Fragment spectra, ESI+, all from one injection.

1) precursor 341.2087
strong (>30%): 257.103 323.198 [C20H28NaO2+ loss of H2O] 341.208 [precursor]
medium (5-30%): 67.055 [C5H7+] 79.054 [C6H7+] 81.070 [C6H9+] 91.054 [C7H7+] 93.070 [C7H9+] 95.086 [C7H11+] 105.070 [C8H9+] 107.085 [C8H11+] 109.065 [C7H9O+] 117.070 [C9H9+] 119.086 [C9H11+] 121.101 [C9H13+] 129.069 [C10H9+] 131.085 [C10H11+] 135.066 137.096 [C9H13O+] 143.085 [C11H11+ loss of C9H19NaO3] 145.101 [C11H13+ loss of C9H17NaO3] 157.101 [C12H13+ loss of C8H17NaO3] 159.080 [C11H11O+ loss of C9H19NaO2] 169.101 [C13H13+ loss of C7H17NaO3] 171.116 [C13H15+ loss of C7H15NaO3] 183.116 [C14H15+ loss of C6H15NaO3]
weak (<5%): 135.080 [C9H11O+] 173.132 [C13H17+ loss of C7H13NaO3]
-> Composition C20H30NaO3+; not identified further. This ion alone may not settle the call. Estimated probability 0.94. Elutes at 5.9 min.

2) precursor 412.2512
strong (>30%): 126.022 [C2H8NO3S+] 287.237 [C20H31O+ loss of C2H7NO3S] 412.251 [precursor]
medium (5-30%): 67.055 [C5H7+] 81.070 [C6H9+] 91.054 [C7H7+] 93.070 [C7H9+] 95.085 [C7H11+] 105.070 [C8H9+] 107.085 [C8H11+] 109.101 [C8H13+] 119.085 [C9H11+] 121.101 [C9H13+] 131.086 [C10H11+] 133.101 [C10H13+] 135.117 [C10H15+] 145.101 [C11H13+] 147.117 [C11H15+] 161.132 [C12H17+] 171.117 [C13H15+] 175.148 [C13H19+] 177.163 [C13H21+] 185.132 [C14H17+] 189.164 [C14H21+] 203.179 [C15H23+] 245.226 [C18H29+ loss of C4H9NO4S] 259.241 [C19H31+ loss of C3H7NO4S] 269.226 [C20H29+ loss of C2H9NO4S]
-> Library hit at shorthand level: FA 20:4 amide of taurine | C22H37NO4S | [M+H]+. Elutes at 6.2 min.

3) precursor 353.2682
strong (>30%): 71.086 [C5H11+] 165.127 [C11H17O+ loss of C10H20O3] 317.247 [C21H33O2+ loss of 2 H2O] 335.258 [C21H35O3+ loss of H2O] 353.267 [precursor]
medium (5-30%): 67.055 [C5H7+] 69.070 [C5H9+] 79.054 [C6H7+] 81.070 [C6H9+] 83.086 [C6H11+] 91.054 [C7H7+] 93.070 [C7H9+] 95.086 [C7H11+] 99.080 [C6H11O+] 105.070 [C8H9+] 107.085 [C8H11+] 109.065 109.101 [C8H13+] 119.086 [C9H11+] 121.101 [C9H13+] 123.117 [C9H15+] 131.086 [C10H11+] 133.101 [C10H13+] 135.117 [C10H15+] 147.117 [C11H15+] 175.148 209.190 289.252 [C20H33O+ loss of CH2O2 + H2O]
-> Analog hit: FA 18:2;O | [M+H]+ | delta +56.0262 | +C3H4O. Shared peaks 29, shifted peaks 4. So [M+H]+ of C21H36O4. Treat the relationship as a lead only. Elutes at 6.8 min.

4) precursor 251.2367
strong (>30%): 67.054 [C5H7+ loss of C12H24O] 69.070 [C5H9+ loss of C12H22O] 81.070 [C6H9+ loss of C11H22O] 83.086 [C6H11+ loss of C11H20O] 95.085 [C7H11+ loss of C10H20O] 153.127 [C10H17O+ loss of C7H14] 169.158 251.237 [precursor]
medium (5-30%): 55.018 55.055 [C4H7+ loss of C13H24O] 57.034 [C3H5O+ loss of C14H26] 57.070 [C4H9+ loss of C13H22O] 71.086 [C5H11+ loss of C12H20O] 79.054 [C6H7+ loss of C11H24O] 83.049 [C5H7O+ loss of C12H24] 93.070 [C7H9+ loss of C10H22O] 97.065 [C6H9O+ loss of C11H22] 97.101 [C7H13+ loss of C10H18O] 107.086 [C8H11+ loss of C9H20O] 109.101 [C8H13+ loss of C9H18O] 121.101 [C9H13+ loss of C8H18O] 123.117 [C9H15+ loss of C8H16O] 135.116 [C10H15+ loss of C7H16O] 137.132 [C10H17+ loss of C7H14O] 149.132 [C11H17+ loss of C6H14O] 151.148 [C11H19+ loss of C6H12O] 233.225
weak (<5%): 71.049 [C4H7O+ loss of C13H24]
-> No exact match. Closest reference: FA 18:1 ([M+H-H2O]+ 265.2526), shifted by -14.0157 (-CH2). 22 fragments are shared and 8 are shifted. That gives C17H31O+. The scaffold is a hypothesis. Elutes at 6.9 min.

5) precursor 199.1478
strong (>30%): 129.070 [C10H9+ loss of C5H10] 157.101 [C12H13+ loss of C3H6] 199.148 [precursor]
medium (5-30%): 117.069 [C9H9+ loss of C6H10] 143.085 [C11H11+ loss of C4H8] 155.085 [C12H11+ loss of C3H8] 171.117 [C13H15+ loss of C2H4] 181.101
weak (<5%): 67.055 [C5H7+ loss of C10H12] 69.070 [C5H9+ loss of C10H10] 74.097 79.054 [C6H7+ loss of C9H12] 81.070 [C6H9+ loss of C9H10] 83.086 [C6H11+ loss of C9H8] 91.054 [C7H7+ loss of C8H12] 93.070 [C7H9+ loss of C8H10] 95.085 [C7H11+ loss of C8H8] 105.070 [C8H9+ loss of C7H10] 107.086 [C8H11+ loss of C7H8] 119.085 [C9H11+ loss of C6H8] 128.062 131.086 [C10H11+ loss of C5H8] 133.101 [C10H13+ loss of C5H6] 142.077 145.101 [C11H13+ loss of C4H6] 157.065 166.078 170.109
-> Composition C15H19+; not identified further. Estimated probability 1.00. Elutes at 6.3 min.

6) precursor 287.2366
strong (>30%): 129.070 [C10H9+ loss of C10H22O] 175.112 [C12H15O+ loss of C8H16] 287.237 [precursor]
medium (5-30%): 55.055 [C4H7+] 57.070 [C4H9+] 69.070 [C5H9+] 81.070 [C6H9+] 83.086 [C6H11+] 95.086 [C7H11+ loss of C13H20O] 105.070 [C8H9+ loss of C12H22O] 117.070 [C9H9+ loss of C11H22O] 131.086 [C10H11+ loss of C10H20O] 143.086 [C11H11+ loss of C9H20O] 145.101 [C11H13+ loss of C9H18O] 157.101 [C12H13+ loss of C8H18O] 171.117 [C13H15+ loss of C7H16O] 269.227 [C20H29+ loss of H2O]
weak (<5%): 67.054 [C5H7+] 71.086 [C5H11+] 89.087 107.034 193.916 213.164 [C16H21+ loss of C4H10O] 216.256
-> Composition C20H31O+; not identified further. Estimated probability 1.00. Elutes at 7.3 min.

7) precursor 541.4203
strong (>30%): 86.096 [C5H12N+] 132.102 [C6H14NO2+]
medium (5-30%): 69.070 [C5H9+] 81.070 [C6H9+] 83.085 [C6H11+] 93.069 [C7H9+] 95.085 [C7H11+] 97.101 [C7H13+] 109.101 [C8H13+] 114.091 [C6H12NO+] 123.117 [C9H15+] 135.116 [C10H15+] 142.086 [C7H12NO2+] 160.096 [C7H14NO3+]
weak (<5%): 63.004 101.898 107.085 [C8H11+]
-> Ion formula probably C30H57N2O6+. Estimated probability 0.61. Elutes at 6.1 min.

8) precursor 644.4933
strong (>30%): 89.060 [C4H9O2+] 133.086 [C6H13O3+]
medium (5-30%): 87.044 [C4H7O2+] 177.112 [C8H17O4+] 459.279 [C20H43O11+ loss of C12H27N]
weak (<5%): 57.070 [C4H9+] 71.086 [C5H11+] 73.065 [C4H9O+] 85.101 [C6H13+] 107.070 [C4H11O3+] 131.070 [C6H11O3+] 175.096 [C8H15O4+] 221.138 [C10H21O5+] 239.148 [C10H23O6+] 283.174 [C12H27O7+] 327.201 [C14H31O8+] 415.253 [C18H39O10+] 447.346
-> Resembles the [M+NH4]+ spectrum of Polidocanol (CCCCCCCCCCCCOCCOCCOCCOCCOCCOCCOCCOCCOCCO, m/z 600.4681); the precursor differs by +C2H4O. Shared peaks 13, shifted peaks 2. That gives C32H66O11 ([M+NH4]+). The scaffold is a hypothesis. Elutes at 6.7 min.

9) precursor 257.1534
strong (>30%): 129.070 [C10H9+ loss of C7H12O2] 143.085 [C11H11+ loss of C6H10O2] 197.132 [C15H17+ loss of C2H4O2] 221.132 [C17H17+ loss of 2 H2O] 239.143 [C17H19O+ loss of H2O] 257.153 [precursor]
medium (5-30%): 67.055 [C5H7+ loss of C12H14O2] 81.070 [C6H9+ loss of C11H12O2] 91.054 [C7H7+ loss of C10H14O2] 93.070 [C7H9+ loss of C10H12O2] 105.070 [C8H9+ loss of C9H12O2] 117.070 [C9H9+ loss of C8H12O2] 131.085 [C10H11+ loss of C7H10O2] 141.070 [C11H9+ loss of C6H12O2] 145.101 [C11H13+ loss of C6H8O2] 155.085 [C12H11+ loss of C5H10O2] 157.101 [C12H13+ loss of C5H8O2] 159.117 [C12H15+ loss of C5H6O2] 169.101 [C13H13+ loss of C4H8O2] 171.116 [C13H15+ loss of C4H6O2] 173.132 [C13H17+ loss of C4H4O2] 179.085 [C14H11+ loss of C3H10O2] 183.117 [C14H15+ loss of C3H6O2] 193.101 [C15H13+ loss of C2H8O2] 195.117 [C15H15+ loss of C2H6O2] 197.096 [C14H13O+ loss of C3H8O] 211.148 [C16H19+ loss of CH2O2] 239.179
-> Composition C17H21O2+; not identified further. Estimated probability 0.99. Elutes at 6.5 min.

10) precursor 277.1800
strong (>30%): 79.054 [C6H7+ loss of C11H18O3] 81.070 [C6H9+ loss of C11H16O3] 93.070 [C7H9+ loss of C10H16O3] 95.085 [C7H11+ loss of C10H14O3] 107.085 [C8H11+ loss of C9H14O3] 119.085 [C9H11+ loss of C8H14O3] 121.101 [C9H13+ loss of C8H12O3] 133.101 [C10H13+ loss of C7H12O3] 135.117 [C10H15+ loss of C7H10O3] 137.059 [C8H9O2+ loss of C9H16O]
medium (5-30%): 55.055 [C4H7+] 57.070 67.054 [C5H7+] 69.070 [C5H9+] 83.086 [C6H11+ loss of C11H14O3] 91.054 [C7H7+ loss of C10H18O3] 105.070 [C8H9+ loss of C9H16O3] 109.101 [C8H13+ loss of C9H12O3] 111.044 [C6H7O2+ loss of C11H18O] 131.085 [C10H11+ loss of C7H14O3] 147.080 [C10H11O+ loss of C7H14O2] 147.117 [C11H15+ loss of C6H10O3] 149.132 161.096 [C11H13O+ loss of C6H12O2] 161.132 [C12H17+ loss of C5H8O3] 163.148 175.112 [C12H15O+ loss of C5H10O2] 259.205
-> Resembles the [M+H-H2O]+ spectrum of FA 18:4;O (m/z 275.2006); the precursor differs by +O -CH2. 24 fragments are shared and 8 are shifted. Ion formula C17H25O3+. The scaffold is a hypothesis. Elutes at 6.0 min.

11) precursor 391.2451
strong (>30%): 373.234 [C21H34NaO4+ loss of H2O] 391.243 [precursor]
medium (5-30%): 149.023 [C8H5O3+] 220.133 305.172 [C16H26NaO4+ loss of C5H10O]
weak (<5%): 67.054 69.070 71.086 159.965 167.034 209.114 220.150 221.821 270.237 285.730 359.217
-> Likely formula C21H36O5 ([M+Na]+, ion C21H36NaO5+). Estimated probability 0.96. Elutes at 6.9 min.
Structure candidates for C21H36O5 [M+Na]+, most likely first: CCCCC(O)CC=CC1C(O)CC(=O)C1CCCCCCC(=O)OC: 0.11; Carboprost, CCCCCC(C)(O)C=CC1C(O)CC(O)C1CC=CCCCC(=O)O: 0.09; CCCC(C)(O)CC=CC1C(O)CC(=O)C1CCCCCCC(=O)OC: 0.04; CCCCC(C)(O)CC=CC1C(O)CC(=O)C1CCCCCC(=O)OC: 0.03; CCCCCC(O)C=CC1C(O)CC(=O)C1CCCCCCC(=O)OC: 0.03; none of these: 0.70

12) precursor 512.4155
strong (>30%): 89.060 [C4H9O2+] 133.086 [C6H13O3+] 327.201 [C14H31O8+ loss of C12H27N]
medium (5-30%): 177.112 [C8H17O4+]
weak (<5%): 57.070 [C4H9+] 71.086 85.101 87.044 107.070 123.117 131.070 151.096 195.122 221.138 239.149 255.232 283.175 312.290
-> Likely formula C26H54O8 ([M+NH4]+, ion C26H58NO8+). Likely class: Organooxygen compounds. Estimated probability 0.96. Elutes at 6.7 min.
Structure candidates for C26H54O8 [M+NH4]+, most likely first: Dodecylheptaglycol, CCCCCCCCCCCCOCCOCCOCCOCCOCCOCCOCCO: 0.30; CCCCCCCCCCC(C)OCCOCCOCCOCCOCCOCCOCCO (in silico): 0.05; none of these: 0.65

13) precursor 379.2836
strong (>30%): 137.060 [C8H9O2+] 361.273 [C23H37O3+ loss of H2O]
medium (5-30%): 57.070 [C4H9+] 67.055 [C5H7+] 69.070 [C5H9+] 81.070 [C6H9+] 83.086 [C6H11+] 95.086 [C7H11+] 107.085 [C8H11+] 109.065 [C7H9O+] 109.101 [C8H13+] 111.044 [C6H7O2+] 119.085 [C9H11+] 121.101 [C9H13+] 125.060 [C7H9O2+] 133.101 [C10H13+] 135.116 [C10H15+] 147.117 [C11H15+] 149.096 [C10H13O+] 161.096 [C11H13O+] 161.133 [C12H17+] 163.111 [C11H15O+] 175.112 [C12H15O+] 179.106 [C11H15O2+] 379.282 [precursor]
weak (<5%): 93.070 [C7H9+] 137.132 [C10H17+] 343.264 [C23H35O2+ loss of 2 H2O]
-> Composition C23H39O4+; not identified further. Estimated probability 1.00. Elutes at 7.0 min.

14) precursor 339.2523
strong (>30%): 321.242 [C20H33O3+ loss of H2O]
medium (5-30%): 55.055 [C4H7+] 57.070 [C4H9+] 67.054 [C5H7+] 69.070 [C5H9+] 71.086 [C5H11+] 79.054 [C6H7+] 81.070 [C6H9+] 83.085 [C6H11+] 91.054 [C7H7+] 93.070 [C7H9+] 95.085 [C7H11+] 105.070 [C8H9+] 107.085 [C8H11+] 109.101 [C8H13+] 117.070 [C9H9+] 119.085 [C9H11+] 121.101 [C9H13+] 123.117 [C9H15+] 133.101 [C10H13+] 135.117 [C10H15+] 141.128 [C9H17O+ loss of C11H18O3] 149.095 [C10H13O+ loss of C10H22O3] 155.085 [C12H11+ loss of C8H24O4] 171.116 [C13H15+ loss of C7H20O4] 303.231 [C20H31O2+ loss of 2 H2O]
weak (<5%): 145.101 [C11H13+ loss of C9H22O4] 163.111 [C11H15O+ loss of C9H20O3]
-> Likely formula C20H34O4 ([M+H]+, ion C20H35O4+). Estimated probability 0.79. Elutes at 6.9 min.

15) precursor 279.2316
strong (>30%): 57.070 [C4H9+] 67.055 [C5H7+] 71.086 [C5H11+] 81.070 [C6H9+ loss of C12H22O2] 93.070 [C7H9+ loss of C11H22O2] 95.085 [C7H11+ loss of C11H20O2] 107.085 [C8H11+ loss of C10H20O2] 109.101 [C8H13+ loss of C10H18O2] 121.101 [C9H13+ loss of C9H18O2] 149.096 [C10H13O+ loss of C8H18O]
medium (5-30%): 58.074 69.070 [C5H9+] 72.089 79.054 [C6H7+] 81.034 82.073 85.065 [C5H9O+ loss of C13H22O] 119.086 [C9H11+ loss of C9H20O2] 123.117 [C9H15+ loss of C9H16O2] 131.085 [C10H11+ loss of C8H20O2] 135.080 [C9H11O+ loss of C9H20O] 135.117 [C10H15+ loss of C8H16O2] 145.101 [C11H13+ loss of C7H18O2] 163.112 [C11H15O+ loss of C7H16O] 167.106 [C10H15O2+ loss of C8H16] 180.146 181.149 219.211 [C16H27+ loss of C2H4O2]
-> Level 2: 8-hydroxy-8-(3-octyloxiran-2-yl)octanoic acid | C18H34O4 | [M+H-2H2O]+ | CCCCCCCCC1OC1C(O)CCCCCCC(=O)O Shorthand FA 18:1;O2. Elutes at 6.7 min.

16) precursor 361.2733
strong (>30%): 137.059 [C8H9O2+]
medium (5-30%): 67.054 [C5H7+] 81.070 [C6H9+] 95.085 [C7H11+] 109.065 [C7H9O+] 109.101 [C8H13+] 111.044 [C6H7O2+] 121.101 [C9H13+] 125.059 [C7H9O2+] 147.116 [C11H15+] 161.096 [C11H13O+] 175.112 [C12H15O+ loss of C11H22O2] 361.273 [precursor]
weak (<5%): 55.055 57.070 69.070 [C5H9+] 83.085 93.070 97.101 107.085 [C8H11+] 123.117 133.101 135.117 [C10H15+] 149.096 149.132 151.075 161.132 163.111
-> Composition C23H37O3+; not identified further. Estimated probability 0.99. Elutes at 7.0 min.

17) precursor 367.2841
strong (>30%): 179.143 [C12H19O+ loss of C10H20O3] 331.263 [C22H35O2+ loss of 2 H2O] 349.214 349.274 [C22H37O3+ loss of H2O]
medium (5-30%): 69.070 [C5H9+] 71.086 [C5H11+] 81.070 [C6H9+] 83.086 [C6H11+] 93.070 [C7H9+] 95.085 [C7H11+] 99.080 [C6H11O+] 107.085 [C8H11+] 109.101 [C8H13+] 121.101 [C9H13+] 123.080 [C8H11O+] 133.101 [C10H13+] 251.200 [C16H27O2+ loss of C6H12O2] 293.211 [C18H29O3+ loss of C4H10O] 293.283 [C20H37O+ loss of C2H2O3] 303.268 [C21H35O+ loss of CH2O2 + H2O] 321.278 [C21H37O2+ loss of CH2O2]
weak (<5%): 55.055 67.055 [C5H7+] 119.086 [C9H11+] 147.116 [C11H15+] 149.133 153.127 [C10H17O+] 189.164 [C14H21+ loss of C8H18O4]
-> Likely formula C22H38O4 ([M+H]+, ion C22H39O4+). Estimated probability 0.91. Elutes at 6.4 min.

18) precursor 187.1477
strong (>30%): 131.085 [C10H11+ loss of C4H8] 145.101 [C11H13+ loss of C3H6] 187.148 [precursor]
medium (5-30%): 57.070 [C4H9+ loss of C10H10] 91.054 [C7H7+ loss of C7H12] 93.070 [C7H9+ loss of C7H10] 105.070 [C8H9+ loss of C6H10] 107.085 [C8H11+ loss of C6H8] 117.070 [C9H9+ loss of C5H10] 119.085 [C9H11+ loss of C5H8] 141.069 143.085 [C11H11+ loss of C3H8] 159.117 [C12H15+ loss of C2H4] 169.101
weak (<5%): 67.054 [C5H7+ loss of C9H12] 69.070 79.054 [C6H7+ loss of C8H12] 81.070 [C6H9+ loss of C8H10] 95.085 [C7H11+ loss of C7H8] 115.054 121.101 128.062 129.070 [C10H9+ loss of C4H10] 130.077 133.101 [C10H13+ loss of C4H6] 145.064 154.077 159.081
-> Composition C14H19+; not identified further. Estimated probability 0.99. Elutes at 6.1 min.

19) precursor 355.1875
strong (>30%): 67.054 [C5H7+] 69.070 [C5H9+] 79.054 [C6H7+] 81.070 [C6H9+] 91.054 [C7H7+] 93.070 [C7H9+] 95.085 [C7H11+] 135.066 257.103 341.135 355.188 [precursor]
medium (5-30%): 55.055 [C4H7+] 83.086 [C6H11+] 95.049 [C6H7O+] 105.070 [C8H9+] 107.085 [C8H11+] 109.101 [C8H13+] 117.070 [C9H9+] 119.085 [C9H11+] 121.101 [C9H13+] 131.085 [C10H11+] 133.101 [C10H13+] 145.102 [C11H13+] 219.098 [C11H16NaO3+ loss of C9H12O] 258.107 295.246 312.133 [C17H21NaO4+•] 342.141
-> Likely formula C20H28O4 ([M+Na]+, ion C20H28NaO4+). Estimated probability 0.96. Elutes at 5.9 min.

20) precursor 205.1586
strong (>30%): 205.158 [precursor]
medium (5-30%): 58.066 67.054 [C5H7+ loss of C9H14O] 79.054 [C6H7+ loss of C8H14O] 81.070 [C6H9+ loss of C8H12O] 91.054 [C7H7+ loss of C7H14O] 93.070 [C7H9+ loss of C7H12O] 95.085 [C7H11+ loss of C7H10O] 105.070 [C8H9+ loss of C6H12O] 107.085 [C8H11+ loss of C6H10O] 113.964 117.070 [C9H9+ loss of C5H12O] 119.085 [C9H11+ loss of C5H10O] 121.065 [C8H9O+ loss of C6H12] 121.101 [C9H13+ loss of C5H8O] 131.085 [C10H11+ loss of C4H10O] 131.974 145.101 [C11H13+ loss of C3H8O] 187.148 [C14H19+ loss of H2O]
weak (<5%): 55.055 [C4H7+ loss of C10H14O] 69.070 [C5H9+ loss of C9H12O] 83.086 [C6H11+ loss of C8H10O] 97.101 [C7H13+ loss of C7H8O] 107.049 [C7H7O+ loss of C7H14] 109.065 [C7H9O+ loss of C7H12] 109.101 [C8H13+ loss of C6H8O] 135.116 [C10H15+ loss of C4H6O] 159.116 [C12H15+ loss of C2H6O]
-> Composition C14H21O+; not identified further. Estimated probability 1.00. Elutes at 6.8 min.

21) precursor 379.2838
strong (>30%): 347.258 [C22H35O3+ loss of CH4O] 379.284 [precursor]
medium (5-30%): 57.070 [C4H9+] 69.070 [C5H9+] 81.070 [C6H9+] 93.070 [C7H9+] 95.085 [C7H11+] 101.096 [C6H13O+] 107.085 [C8H11+] 121.101 [C9H13+] 135.080 [C9H11O+] 139.075 [C8H11O2+] 140.037 147.117 [C11H15+] 149.133 [C11H17+] 165.091 [C10H13O2+] 177.127 [C12H17O+] 179.143 [C12H19O+] 181.159 [C12H21O+ loss of C11H18O3] 191.143 [C13H19O+ loss of C10H20O3] 209.153 [C13H21O2+ loss of C10H18O2] 291.195 [C18H27O3+ loss of C5H12O] 329.247 [C22H33O2+ loss of CH6O2]
weak (<5%): 67.055 [C5H7+] 85.065 [C5H9O+] 119.085 [C9H11+] 153.052 263.200 [C17H27O2+ loss of C6H12O2]
-> Composition C23H39O4+; not identified further. Estimated probability 0.99. Elutes at 6.5 min.

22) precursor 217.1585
strong (>30%): 217.158 [precursor]
medium (5-30%): 67.054 [C5H7+ loss of C10H14O] 79.054 [C6H7+ loss of C9H14O] 81.070 [C6H9+ loss of C9H12O] 91.054 [C7H7+ loss of C8H14O] 93.070 [C7H9+ loss of C8H12O] 95.085 [C7H11+ loss of C8H10O] 105.070 [C8H9+ loss of C7H12O] 107.085 [C8H11+ loss of C7H10O] 117.070 [C9H9+ loss of C6H12O] 119.085 [C9H11+ loss of C6H10O] 121.101 [C9H13+ loss of C6H8O] 129.070 [C10H9+ loss of C5H12O] 131.085 [C10H11+ loss of C5H10O] 133.101 [C10H13+ loss of C5H8O] 143.085 [C11H11+ loss of C4H10O] 145.101 [C11H13+ loss of C4H8O] 147.080 [C10H11O+ loss of C5H10] 147.117 [C11H15+ loss of C4H6O] 155.085 [C12H11+ loss of C3H10O] 157.101 [C12H13+ loss of C3H8O] 159.117 [C12H15+ loss of C3H6O] 161.096 [C11H13O+ loss of C4H8] 171.116 [C13H15+ loss of C2H6O] 173.132 [C13H17+ loss of C2H4O] 189.163 [C14H21+ loss of CO] 199.111 199.148 [C15H19+ loss of H2O]
-> Composition C15H21O+; not identified further. Estimated probability 1.00. Elutes at 5.9 min.

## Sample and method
Source given for the study: environmental samples
MS platform: Q Exactive
Sample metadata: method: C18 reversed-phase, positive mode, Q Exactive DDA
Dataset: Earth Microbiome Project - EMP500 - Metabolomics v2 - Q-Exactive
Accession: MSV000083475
